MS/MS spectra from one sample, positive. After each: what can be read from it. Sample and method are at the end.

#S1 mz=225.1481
56.9649|0.24 67.0542|0.25[C5H7+] 69.0698|0.33[C5H9+] 71.0490|0.83[C4H7O+] 79.0540|0.47[C6H7+] 81.0697|0.89[C6H9+] 83.0489|0.30[C5H7O+] 85.0645|0.25[C5H9O+] 93.0697|0.47[C7H9+] 95.0489|0.34[C6H7O+] 95.0853|0.40[C7H11+] 97.0646|0.71[C6H9O+] 105.0696|0.39[C8H9+] 107.0488|0.29[C7H7O+] 107.0852|0.22[C8H11+] 109.0646|0.32[C7H9O+] 119.0853|0.39[C9H11+] 121.0645|0.28[C8H9O+] 123.0801|0.55[C8H11O+] 125.0600|0.23[C7H9O2+] 125.0711|0.67 141.0544|0.55[C7H9O3+] 147.0801|0.22[C10H11O+] 151.0750|1.00[C9H11O2+] 163.0723|0.70 163.1111|0.23[C11H15O+] 165.0903|0.42[C10H13O2+] 166.0854|0.54 181.0855|0.85[C10H13O3+] 182.1170|0.38 183.1014|0.56[C10H15O3+] 184.0978|0.25 189.1269|0.36[C13H17O+] 203.0587|0.23 207.1140|0.38 207.1386|0.59[C13H19O2+]
ID: Likely formula C13H20O3 ([M+H]+, ion C13H21O3+). Estimated probability 0.92. Eluted at 146 s.

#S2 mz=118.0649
53.0389|0.07[C4H5+] 57.0701|0.03 60.0445|0.03 65.0384|0.02 72.0807|0.12 79.0541|0.04[C6H7+] 91.0541|1.00[C7H7+] 93.0698|0.03 95.0489|0.21 103.0539|0.04 104.0618|0.03 105.0446|0.05 115.0540|0.13 116.0569|0.03 118.0650|0.69[precursor]
ID: Ion formula C8H8N+; adduct and structure open. Estimated probability 1.00. Eluted at 148 s.

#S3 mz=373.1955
57.0701|0.02 71.0855|0.02 72.0807|0.02 84.0806|0.09[C5H10N+] 89.0595|0.02 96.0808|0.03 101.0596|0.05[C5H9O2+] 111.0439|0.04 118.0862|0.02 129.0543|0.06[C6H9O3+] 136.0616|0.05 147.0649|0.10[C6H11O4+] 148.0681|0.04 179.1541|0.05[C11H19N2+] 186.1120|0.02 203.0588|0.06 207.1496|0.03 210.1124|0.05[C11H16NO3+] 218.1386|0.03 221.0693|0.03 225.1596|0.04[C12H21N2O2+] 228.1226|0.05[C11H18NO4+] 246.1331|0.11[C11H20NO5+] 253.1553|0.03 256.0573|0.04 263.1251|0.03 265.1540|0.04 270.1095|0.02 295.1631|0.03 300.1195|0.08 327.1907|1.00[C16H27N2O5+] 328.1939|0.10 345.2005|0.11[C16H29N2O6+] 355.1855|0.40[C17H27N2O6+] 356.1881|0.05 373.1972|0.27[precursor]
ID: Likely formula C17H28N2O7 ([M+H]+, ion C17H29N2O7+). Estimated probability 0.92. Eluted at 148 s.

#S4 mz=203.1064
55.0180|0.20[C3H3O+] 67.0542|0.40[C5H7+] 69.0335|0.28[C4H5O+] 69.0698|0.17[C5H9+] 71.0491|0.19[C4H7O+] 79.0541|0.93[C6H7+] 81.0333|0.18[C5H5O+] 81.0697|0.24[C6H9+] 83.0490|0.17[C5H7O+] 85.0282|0.15[C4H5O2+] 91.0540|0.57[C7H7+] 93.0697|0.65[C7H9+] 95.0490|0.31[C6H7O+] 95.0854|0.16[C7H11+] 97.0647|0.15[C6H9O+] 105.0697|0.66[C8H9+] 107.0489|0.25[C7H7O+] 107.0854|0.34[C8H11+] 117.0696|1.00[C9H9+] 119.0853|0.36[C9H11+] 121.0646|0.33[C8H9O+] 129.0699|0.24[C10H9+] 131.0853|0.99[C10H11+] 133.0645|0.17[C9H9O+] 133.1009|0.19[C10H13+] 135.0802|0.45[C9H11O+] 143.0854|0.34[C11H11+] 145.0645|0.56[C10H9O+] 145.1009|0.51[C11H13+] 147.0801|0.37[C10H11O+] 157.1007|0.16[C12H13+] 159.1165|0.56[C12H15+] 161.0958|0.27[C11H13O+] 163.0749|0.14[C10H11O2+] 169.1006|0.22 187.1114|0.51
ID: Ion formula C13H15O2+; adduct and structure open. Estimated probability 0.94. Eluted at 152 s.

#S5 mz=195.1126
113.9634|0.02 123.0913|0.18[C7H11N2+] 136.0992|0.02 149.0597|0.05[C9H9O2+] 149.1070|0.75[C9H13N2+] 150.1105|0.04 163.0724|0.02 165.0880|0.02 177.0543|0.12 177.1019|0.50[C10H13N2O+] 178.0858|0.04[C10H12NO2+] 178.1051|0.03 195.1125|1.00[precursor]
ID: Ion formula C10H15N2O2+; adduct and structure open. Estimated probability 0.99. Eluted at 154 s.
Candidates for C10H14N2O2 [M+H]+, with the chance of each: 3-ethyl-4-(1H-imidazol-5-ylmethyl)oxolan-2-one, CCC1C(=O)OCC1Cc1cnc[nH]1 0.11; Laccarin, CC(O)=C1C(O)=NC2C1=NCCC2C 0.07; 3-(4,5,6,7-tetrahydro-1H-benzimidazol-2-yl)propanoic acid, O=C(O)CCc1nc2c([nH]1)CCCC2 0.04; other 0.78

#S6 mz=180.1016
55.0544|0.06[C4H7+] 67.0542|0.02[C5H7+] 69.0335|0.02[C4H5O+] 70.0650|0.02[C4H8N+] 79.0541|0.03[C6H7+] 80.0493|0.29[C5H6N+] 81.0697|0.01[C6H9+] 83.0490|0.05[C5H7O+] 91.0540|0.02[C7H7+] 93.0697|0.05[C7H9+] 94.0649|0.03[C6H8N+] 95.0489|0.08[C6H7O+] 95.0853|0.02[C7H11+] 101.0595|0.14[C5H9O2+] 105.0696|0.02[C8H9+] 106.0648|0.01[C7H8N+] 107.0853|0.03[C8H11+] 117.0695|0.01[C9H9+] 119.0852|0.02[C9H11+] 120.0805|0.03[C8H10N+] 121.0645|0.09[C8H9O+] 121.1009|0.03 133.0645|0.02[C9H9O+] 133.1009|0.01 134.0961|0.02[C9H12N+] 135.0802|0.05[C9H11O+] 137.0594|0.02[C8H9O2+] 138.0909|0.02[C8H12NO+] 139.0387|0.08 150.0910|0.22[C9H12NO+] 151.0942|0.01 157.0490|0.02 161.0594|0.03 162.0905|0.02[C10H12NO+] 163.0749|0.11[C10H11O2+] 180.1014|1.00[precursor]
ID: Ion formula C10H14NO2+; adduct and structure open. Estimated probability 0.99. Eluted at 163 s.

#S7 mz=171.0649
55.0544|0.24[C4H7+] 56.9649|0.03 67.0542|0.06[C5H7+] 69.0334|0.04[C4H5O+] 69.0698|0.27[C5H9+] 72.0443|0.08 79.0541|0.05[C6H7+] 81.0698|0.03 83.0490|0.04[C5H7O+] 83.0853|0.95[C6H11+] 84.0887|0.11 85.0282|0.04[C4H5O2+] 87.0803|0.10[C5H11O+] 89.0707|0.17 93.0697|0.04[C7H9+] 95.0489|0.04 97.0646|0.14[C6H9O+] 107.0853|0.05 111.0438|0.15[C6H7O2+] 111.0802|0.30 112.0518|0.10 112.0834|0.04 125.0594|1.00[C7H9O2+] 125.0955|0.05 126.0625|0.05 129.0702|0.06 129.0907|0.56 130.0941|0.09 130.9661|0.06 137.0357|0.04 143.0852|0.15 148.0182|0.05 148.9767|0.16 153.0543|0.17[C8H9O3+] 153.0905|0.05 171.0651|0.40[precursor]
ID: Likely formula C8H10O4 ([M+H]+, ion C8H11O4+). Estimated probability 0.93. Eluted at 147 s.
Candidates for C8H10O4 [M+H]+, with the chance of each: Penicillic acid, C=C(C)C(=O)C(=CC(=O)O)OC 0.14; 5-hydroxy-4-methoxy-5-prop-1-en-2-ylfuran-2-one, C=C(C)C1(O)OC(=O)C=C1OC 0.06; other 0.80

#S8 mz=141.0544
55.0180|0.04[C3H3O+] 55.0544|0.02[C4H7+] 57.0337|0.01 57.0701|0.01[C4H9+] 65.0386|0.01 67.0542|0.09[C5H7+] 69.0699|0.01[C5H9+] 70.0650|0.01 71.0490|0.05[C4H7O+] 72.9370|0.03 74.0962|0.02 79.0541|0.02[C6H7+] 81.0334|0.02[C5H5O+] 81.0698|0.09 83.0490|0.02[C5H7O+] 85.0283|0.02[C4H5O2+] 85.0646|0.02[C5H9O+] 90.9475|0.02 95.0490|0.23[C6H7O+] 95.0854|0.14 96.0522|0.01 97.0285|0.01[C5H5O2+] 97.0646|0.03[C6H9O+] 97.0758|0.01 99.0440|0.02[C5H7O2+] 99.0802|0.01 100.0391|0.01 111.0439|0.01[C6H7O2+] 113.0595|0.08[C6H9O2+] 113.9635|0.07 116.9658|0.03 117.9656|0.01 123.0438|0.06[C7H7O2+] 123.0803|0.04 131.9740|0.04 141.0544|1.00[precursor]
ID: Ion formula C7H9O3+; adduct and structure open. Estimated probability 1.00. Eluted at 152 s.

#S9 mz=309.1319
69.0334|0.04[C4H5O+] 109.0646|0.70[C7H9O+] 137.0594|0.14[C8H9O2+] 155.0699|0.14[C8H11O3+] 157.1008|0.05[C12H13+] 161.0957|0.03 164.0804|0.02 165.0907|0.04[C10H13O2+] 175.1114|0.19[C12H15O+] 177.0898|0.03 185.0954|0.03 188.0824|0.02 189.0904|0.05[C12H13O2+] 189.1268|0.04[C13H17O+] 193.1216|0.03 199.1113|0.03 201.0906|0.03 203.1062|0.58[C13H15O2+] 204.1099|0.04 207.1011|0.03 215.1046|0.02 217.1217|0.19[C14H17O2+] 221.1165|0.09[C13H17O3+] 227.1062|0.03 229.1197|0.05 231.1009|0.19[C14H15O3+] 232.1080|0.04 235.1323|0.44[C14H19O3+] 236.1356|0.03 245.1166|0.23[C15H17O3+] 246.1219|0.14 263.1272|1.00[C15H19O4+] 264.1304|0.08 273.1116|0.14[C16H17O4+] 291.1220|0.08[C16H19O5+] 309.1311|0.71[precursor]
ID: Likely formula C16H20O6 ([M+H]+, ion C16H21O6+). Estimated probability 0.76. Eluted at 146 s.

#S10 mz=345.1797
67.0543|0.06[C5H7+] 69.0334|0.05[C4H5O+] 79.0541|0.08[C6H7+] 81.0333|0.04[C5H5O+] 81.0698|0.06[C6H9+] 85.0282|0.11[C4H5O2+] 89.0595|0.11 91.0541|0.12[C7H7+] 93.0697|0.25[C7H9+] 95.0488|0.03 95.0853|0.06[C7H11+] 105.0697|0.24[C8H9+] 106.0284|0.03 107.0853|0.14[C8H11+] 109.0646|0.04[C7H9O+] 109.1010|0.08[C8H13+] 117.0695|0.07[C9H9+] 118.0860|0.19[C5H12NO2+] 119.0852|0.19[C9H11+] 121.0646|0.04[C8H9O+] 121.1005|0.04 123.0550|0.88[C6H7N2O+] 124.0391|0.30[C6H6NO2+] 131.0854|0.10[C10H11+] 133.0857|0.08 133.1009|0.07[C10H13+] 136.0611|0.03 143.0853|0.11[C11H11+] 145.1009|0.11[C11H13+] 157.1010|0.05[C12H13+] 159.1165|0.08[C12H15+] 161.0955|0.06[C11H13O+] 200.1277|0.05[C10H18NO3+] 281.0806|0.04 327.2001|0.06 345.1795|1.00[precursor]
ID: Best ion formula, uncertain: C19H25N2O4+. Estimated probability 0.79. Eluted at 149 s.

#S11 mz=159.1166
55.0544|0.03 62.0602|0.02 67.0542|0.03 81.0697|0.24[C6H9+] 91.0540|0.70[C7H7+] 92.0572|0.03 105.0696|0.05[C8H9+] 117.0696|1.00[C9H9+] 118.0728|0.06 131.0853|0.14[C10H11+] 159.1164|0.63[precursor]
ID: Ion formula C12H15+; adduct and structure open. Estimated probability 1.00. Eluted at 155 s.

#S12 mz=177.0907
58.0653|0.04 67.0542|0.03 71.0491|0.02 79.0541|0.04[C6H7+] 81.0334|0.02 81.0697|0.04 91.0540|0.39[C7H7+] 93.0697|0.12[C7H9+] 95.0490|0.03 103.0540|0.02 105.0697|0.34[C8H9+] 107.0489|0.06[C7H7O+] 107.0853|0.08[C8H11+] 114.1274|0.02 117.0696|0.19[C9H9+] 119.0489|0.11[C8H7O+] 119.0853|0.05[C9H11+] 121.0645|0.09[C8H9O+] 121.1009|0.04 129.0695|0.03 131.0490|0.04[C9H7O+] 131.0853|1.00[C10H11+] 132.0885|0.07 133.0649|0.02 133.1009|0.47[C10H13+] 134.1043|0.04 135.0439|0.03 135.0801|0.07[C9H11O+] 135.1164|0.02 149.0594|0.15[C9H9O2+] 149.0958|0.13[C10H13O+] 149.1321|0.03 159.0440|0.02 159.0801|0.24[C11H11O+] 159.1164|0.09 177.0905|0.51[precursor]
ID: Ion formula C11H13O2+; adduct and structure open. Estimated probability 1.00. Eluted at 160 s.

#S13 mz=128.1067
53.0388|0.01 55.0180|0.01[C3H3O+] 55.0544|0.11[C4H7+] 57.0701|0.01[C4H9+] 67.0542|0.03[C5H7+] 69.0334|0.01[C4H5O+] 69.0698|0.11[C5H9+] 79.0541|0.03[C6H7+] 80.0574|0.01 81.0697|0.16[C6H9+] 82.0656|0.01 82.0730|0.04 83.0490|0.01[C5H7O+] 83.0853|0.17[C6H11+] 85.0646|0.07[C5H9O+] 86.0679|0.01 86.0962|0.01[C5H12N+] 87.0803|0.03[C5H11O+] 109.0645|0.02 110.0680|0.01 111.0801|0.02[C7H11O+] 128.1067|1.00[precursor]
ID: Ion formula C7H14NO+; adduct and structure open. Estimated probability 0.99. Eluted at 155 s.

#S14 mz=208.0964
55.0544|0.34[C4H7+] 59.0493|0.06[C3H7O+] 67.0542|0.07[C5H7+] 69.0698|0.07[C5H9+] 71.0490|0.09[C4H7O+] 79.0541|0.39[C6H7+] 80.0493|0.17[C5H6N+] 81.0697|0.33[C6H9+] 83.0489|0.21[C5H7O+] 91.0540|0.06[C7H7+] 93.0697|0.09[C7H9+] 94.0649|0.05[C6H8N+] 95.0489|0.05[C6H7O+] 95.0853|0.06[C7H11+] 97.0646|0.15[C6H9O+] 101.0595|0.67[C5H9O2+] 105.0696|0.09[C8H9+] 107.0489|0.09[C7H7O+] 107.0853|0.11[C8H11+] 108.0441|1.00[C6H6NO+] 109.0645|0.04 119.0853|0.08[C9H11+] 120.0805|0.37[C8H10N+] 121.0644|0.04 122.0597|0.34[C7H8NO+] 123.0801|0.06[C8H11O+] 131.0853|0.04[C10H11+] 134.0959|0.06[C9H12N+] 145.1008|0.05 147.1164|0.04 148.0752|0.17[C9H10NO+] 150.0910|0.22[C9H12NO+] 162.0909|0.22[C10H12NO+] 180.1015|0.66[C10H14NO2+] 181.1050|0.04 208.0963|0.38[precursor]
ID: Ion formula C11H14NO3+; adduct and structure open. Estimated probability 0.99. Eluted at 163 s.

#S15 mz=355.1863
70.0651|0.02 81.0697|0.05[C6H9+] 84.0807|0.13[C5H10N+] 85.0283|0.03 91.0543|0.02 93.0699|0.04 95.0857|0.03 96.0808|0.02 105.0699|0.03 107.0854|0.03 119.0853|0.02 121.0647|0.03 121.1011|0.02 126.0914|0.02 130.0644|0.05[C9H8N+] 163.0730|0.04 176.0701|0.11[C10H10NO2+] 179.1540|0.06[C11H19N2+] 198.1124|0.02 203.0594|0.02 210.1120|0.04[C11H16NO3+] 237.1604|0.02 244.1179|0.02 247.1308|0.02 261.1100|0.02 265.1557|0.03 292.1266|0.04 295.1650|0.04 299.1980|0.02 309.1813|0.03 327.1906|1.00[C16H27N2O5+] 328.1936|0.12 337.1148|0.03 355.1852|0.43[precursor]
ID: Ion formula C17H27N2O6+; adduct and structure open. Estimated probability 0.99. Eluted at 149 s.

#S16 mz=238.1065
55.0544|0.04[C4H7+] 67.0542|0.10[C5H7+] 71.0490|0.06[C4H7O+] 82.0649|0.16[C5H8N+] 83.0490|0.11[C5H7O+] 85.0646|0.13[C5H9O+] 93.0697|0.07[C7H9+] 94.0649|0.07[C6H8N+] 95.0489|0.07[C6H7O+] 105.0697|0.05[C8H9+] 108.0441|0.08[C6H6NO+] 109.0646|0.05[C7H9O+] 110.0599|0.09[C6H8NO+] 111.0438|0.04[C6H7O2+] 119.0853|0.05[C9H11+] 120.0805|0.16[C8H10N+] 121.0645|0.10[C8H9O+] 122.0598|0.34[C7H8NO+] 123.0801|0.05[C8H11O+] 131.0852|0.06[C10H11+] 135.0803|0.04[C9H11O+] 136.1118|0.06[C9H14N+] 145.1008|0.05[C11H13+] 146.0959|0.18[C10H12N+] 147.0801|0.05[C10H11O+] 148.1116|0.20[C10H14N+] 164.1066|1.00[C10H14NO+] 165.1102|0.05 166.1222|0.05[C10H16NO+] 173.0956|0.06 177.0543|0.16[C10H9O3+] 192.1010|0.32[C11H14NO2+] 198.1120|0.46 210.1120|0.26[C11H16NO3+] 219.1007|0.08 238.1059|0.20[precursor]
ID: Ion formula C12H16NO4+; adduct and structure open. Estimated probability 0.98. Eluted at 147 s.

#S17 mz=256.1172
57.0701|0.02 67.0542|0.05[C5H7+] 71.0491|0.03 81.0697|0.03 82.0650|0.08[C5H8N+] 83.0490|0.05[C5H7O+] 85.0646|0.08[C5H9O+] 93.0697|0.03 94.0649|0.04 95.0853|0.02 96.0806|0.02 101.0594|0.02 105.0698|0.02 110.0599|0.04[C6H8NO+] 120.0806|0.08[C8H10N+] 122.0598|0.19[C7H8NO+] 134.0963|0.05[C9H12N+] 136.1119|0.05[C9H14N+] 146.0961|0.11[C10H12N+] 148.1117|0.13[C10H14N+] 151.0726|0.06 152.1067|0.04[C9H14NO+] 163.0724|0.15 164.1067|1.00[C10H14NO+] 165.1101|0.05 166.1223|0.05[C10H16NO+] 181.0834|0.03 182.1173|0.02 192.1015|0.36[C11H14NO2+] 195.0985|0.05 198.1121|0.06[C10H16NO3+] 210.1121|0.52[C11H16NO3+] 211.1156|0.03 228.1220|0.03 238.1068|0.35[C12H16NO4+] 239.1084|0.02
ID: Likely formula C12H17NO5 ([M+H]+, ion C12H18NO5+). Estimated probability 0.97. Eluted at 147 s.
Candidates for C12H17NO5 [M+H]+, with the chance of each: O=Cc1ccc(CO)n1CCCCC(O)C(=O)O (in silico) 0.15; other 0.85

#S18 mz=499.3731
76.0754|0.02 81.0699|0.04[C6H9+] 84.0806|0.07[C5H10N+] 102.0912|0.76[C5H12NO+] 103.0945|0.02 116.1068|0.94[C6H14NO+] 117.1103|0.03 123.1166|0.15[C9H15+] 128.1064|0.05[C7H14NO+] 142.1226|0.04[C8H16NO+] 184.1696|0.05[C11H22NO+] 198.1847|0.04[C12H24NO+] 302.1956|0.09[C15H28NO5+] 316.2116|0.04[C16H30NO5+] 499.3730|1.00[precursor]
ID: Likely formula C27H50N2O6 ([M+H]+, ion C27H51N2O6+). Estimated probability 0.97. Eluted at 148 s.

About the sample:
Organism or sample type: Alternaria
Instrument: Q Exactive
Sample: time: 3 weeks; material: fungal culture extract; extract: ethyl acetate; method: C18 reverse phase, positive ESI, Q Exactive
Title: Chemical and Genetic Fungal Diversity
Keywords: LCMS, ALTERNARIA
MassIVE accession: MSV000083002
